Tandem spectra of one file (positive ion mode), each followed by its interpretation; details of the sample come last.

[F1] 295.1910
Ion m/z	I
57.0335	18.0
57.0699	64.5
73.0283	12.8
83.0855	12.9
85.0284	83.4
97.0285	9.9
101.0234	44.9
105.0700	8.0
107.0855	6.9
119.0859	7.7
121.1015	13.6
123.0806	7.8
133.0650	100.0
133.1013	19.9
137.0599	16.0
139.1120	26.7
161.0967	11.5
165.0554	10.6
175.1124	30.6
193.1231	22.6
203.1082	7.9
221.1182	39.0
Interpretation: The ion is C17H27O4+. (p = 0.99). RT 9.2 min.
Fragment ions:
- 221.1182 C13H17O3+
- 193.1231 C12H17O2+
- 175.1124 C12H15O+
- 165.0554 C9H9O3+
- 161.0967 C11H13O+
- 139.1120 C9H15O+
- 137.0599 C8H9O2+
- 133.1013 C10H13+
- 133.0650 C9H9O+
- 123.0806 C8H11O+
- 121.1015 C9H13+
- 119.0859 C9H11+
- 107.0855 C8H11+
- 105.0700 C8H9+
- 101.0234 C4H5O3+
- 97.0285 C5H5O2+
- 85.0284 C4H5O2+
- 83.0855 C6H11+
- 73.0283 C3H5O2+
- 57.0699 C4H9+
- 57.0335 C3H5O+

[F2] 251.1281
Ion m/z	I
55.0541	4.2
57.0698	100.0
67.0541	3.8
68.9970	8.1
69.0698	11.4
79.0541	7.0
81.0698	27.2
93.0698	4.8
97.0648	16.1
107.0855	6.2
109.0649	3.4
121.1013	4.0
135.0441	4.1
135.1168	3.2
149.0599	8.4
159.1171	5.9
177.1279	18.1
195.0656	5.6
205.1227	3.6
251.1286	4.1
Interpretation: Ion C14H19O4+, likely [M+H]+ of C14H18O4; structure open. (p = 0.99). RT 9.3 min.
Possible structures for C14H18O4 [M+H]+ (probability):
- 3,6-ditert-butylfuro[3,2-b]furan-2,5-dione, CC(C)(C)C1=C2OC(=O)C(C(C)(C)C)=C2OC1=O: 0.10
- 1,4-ditert-butylfuro[3,4-c]furan-3,6-dione, CC(C)(C)C1=C2C(=O)OC(C(C)(C)C)=C2C(=O)O1: 0.07
- C=CC1(C)COC(=O)C12OC(C(C)CC)=CC2=O: 0.06
- something else: 0.77
Fragment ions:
- 251.1286 C14H19O4+ precursor
- 195.0656 C10H11O4+
- 177.1279 C12H17O+
- 159.1171 C12H15+
- 149.0599 C9H9O2+
- 135.0441 C8H7O2+
- 107.0855 C8H11+
- 97.0648 C6H9O+
- 93.0698 C7H9+
- 81.0698 C6H9+
- 79.0541 C6H7+
- 69.0698 C5H9+
- 68.9970 C3HO2+
- 57.0698 C4H9+
- 55.0541 C4H7+

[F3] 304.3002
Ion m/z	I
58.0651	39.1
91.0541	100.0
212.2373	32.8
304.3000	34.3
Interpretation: Benzododecinium, CCCCCCCCCCCC[N+](C)(C)Cc1ccccc1 or a close isomer (C21H38N, [M]+). Class: Benzene and substituted derivatives. (p = 0.97). RT 9.3 min.
Possible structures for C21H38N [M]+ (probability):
- Benzododecinium, CCCCCCCCCCCC[N+](C)(C)Cc1ccccc1: 0.97
- something else: 0.03
Fragment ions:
- 304.3000 C21H38N+ precursor
- 212.2373 C14H30N+
- 91.0541 C7H7+
- 58.0651 C3H8N+

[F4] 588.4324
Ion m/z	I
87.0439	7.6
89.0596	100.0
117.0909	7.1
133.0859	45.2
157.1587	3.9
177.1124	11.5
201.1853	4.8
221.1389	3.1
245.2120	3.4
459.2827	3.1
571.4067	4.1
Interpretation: Ion C28H62NO11+, likely [M+NH4]+ of C28H58O11; structure open. Class: Organooxygen compounds. (p = 0.96). RT 9.4 min.
Possible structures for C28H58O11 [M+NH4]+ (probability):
- CCCCCCCCOCCOCCOCCOCCOCCOCCOCCOCCOCCOCCO: 0.35
- CCCCC(CC)COCCOCCOCCOCCOCCOCCOCCOCCOCCOCCO: 0.07
- something else: 0.58
Fragment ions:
- 571.4067 C28H59O11+
- 201.1853 C12H25O2+
- 177.1124 C8H17O4+
- 133.0859 C6H13O3+
- 117.0909 C6H13O2+
- 89.0596 C4H9O2+
- 87.0439 C4H7O2+

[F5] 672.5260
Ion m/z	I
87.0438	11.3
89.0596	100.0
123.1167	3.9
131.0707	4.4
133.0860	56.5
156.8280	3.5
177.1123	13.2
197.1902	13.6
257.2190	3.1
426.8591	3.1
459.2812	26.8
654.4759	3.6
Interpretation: Ion C34H74NO11+, likely [M+NH4]+ of C34H70O11; structure open. Class: Organooxygen compounds. (p = 0.91). RT 9.6 min.
Possible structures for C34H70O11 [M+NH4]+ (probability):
- CCCCCCCCCCCCCCOCCOCCOCCOCCOCCOCCOCCOCCOCCOCCO: 0.28
- CCCCCCCCCCCCC(C)OCCOCCOCCOCCOCCOCCOCCOCCOCCOCCO (in silico): 0.05
- something else: 0.67
Fragment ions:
- 459.2812 C20H43O11+
- 197.1902 C13H25O+
- 177.1123 C8H17O4+
- 133.0860 C6H13O3+
- 131.0707 C6H11O3+
- 89.0596 C4H9O2+
- 87.0438 C4H7O2+

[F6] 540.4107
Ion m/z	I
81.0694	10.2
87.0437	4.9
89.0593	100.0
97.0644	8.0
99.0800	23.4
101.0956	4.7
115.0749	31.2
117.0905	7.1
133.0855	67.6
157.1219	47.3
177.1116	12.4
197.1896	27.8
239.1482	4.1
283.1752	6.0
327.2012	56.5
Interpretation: Ion C27H58NO9+, likely [M+NH4]+ of C27H54O9; structure open. (p = 0.97). RT 9.8 min.
Fragment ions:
- 327.2012 C14H31O8+
- 283.1752 C12H27O7+
- 239.1482 C10H23O6+
- 197.1896 C13H25O+
- 177.1116 C8H17O4+
- 157.1219 C9H17O2+
- 133.0855 C6H13O3+
- 117.0905 C6H13O2+
- 115.0749 C6H11O2+
- 101.0956 C6H13O+
- 99.0800 C6H11O+
- 97.0644 C6H9O+
- 89.0593 C4H9O2+
- 87.0437 C4H7O2+
- 81.0694 C6H9+

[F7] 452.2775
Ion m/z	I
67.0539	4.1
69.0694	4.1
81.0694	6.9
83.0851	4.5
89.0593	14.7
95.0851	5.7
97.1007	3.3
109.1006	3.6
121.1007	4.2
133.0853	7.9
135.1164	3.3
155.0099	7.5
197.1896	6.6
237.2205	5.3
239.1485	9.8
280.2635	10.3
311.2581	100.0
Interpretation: Level 3: LPE 16:1 | C21H42NO7P | [M+H]+. RT 9.8 min.
Fragment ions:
- 311.2581 C19H35O3+
- 280.2635 C18H34NO+
- 237.2205 C16H29O+
- 197.1896 C13H25O+
- 155.0099 C3H8O5P+
- 133.0853 C6H13O3+
- 121.1007 C9H13+
- 95.0851 C7H11+
- 89.0593 C4H9O2+
- 83.0851 C6H11+
- 81.0694 C6H9+
- 69.0694 C5H9+
- 67.0539 C5H7+

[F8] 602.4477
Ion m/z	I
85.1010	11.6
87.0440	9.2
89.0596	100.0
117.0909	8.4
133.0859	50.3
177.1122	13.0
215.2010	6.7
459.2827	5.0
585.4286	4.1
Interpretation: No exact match. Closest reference: Polidocanol, CCCCCCCCCCCCOCCOCCOCCOCCOCCOCCOCCOCCOCCO ([M+NH4]+ 600.4681), shifted by +1.9793 (+O -CH2). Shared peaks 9, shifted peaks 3. Likely C29H60O11, observed as [M+NH4]+. The link is tentative. RT 9.8 min.
Fragment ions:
- 215.2010 C13H27O2+
- 177.1122 C8H17O4+
- 133.0859 C6H13O3+
- 117.0909 C6H13O2+
- 89.0596 C4H9O2+
- 87.0440 C4H7O2+
- 85.1010 C6H13+

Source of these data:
Source: Burkholderia
Acquired on: Orbitrap ID-X
Method: Orbitrap ID-X LC-MS/MS
Medium: M20
Extract: methanol pellet extraction
Study: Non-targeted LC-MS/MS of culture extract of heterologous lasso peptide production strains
